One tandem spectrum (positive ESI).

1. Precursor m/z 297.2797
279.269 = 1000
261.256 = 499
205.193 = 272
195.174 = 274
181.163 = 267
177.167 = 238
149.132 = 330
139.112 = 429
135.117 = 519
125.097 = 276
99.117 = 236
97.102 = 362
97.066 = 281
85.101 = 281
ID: The ion is C19H37O2+. Likely class: Fatty Acyls. (p = 1.00). It comes off at 6.7 min.
Annotated peaks: m/z 85.101 C6H13+ | m/z 97.102 C7H13+ | m/z 99.117 C7H15+ | m/z 135.117 C10H15+ | m/z 139.112 C9H15O+ | m/z 149.132 C11H17+ | m/z 195.174 C13H23O+ | m/z 261.256 C19H33+ loss of 2 H2O | m/z 279.269 C19H35O+ loss of H2O

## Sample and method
Organism: Homo sapiens
Acquired on: impact
Study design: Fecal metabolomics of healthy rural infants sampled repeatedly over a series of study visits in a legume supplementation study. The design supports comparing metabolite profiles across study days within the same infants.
Extract: ethanol-water (9:1)
Material: feces
Method: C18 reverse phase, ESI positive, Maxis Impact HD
Time: day 6
Clinical group: healthy
Title: Malawi Legume Study
Tags: Stool, metabolomics
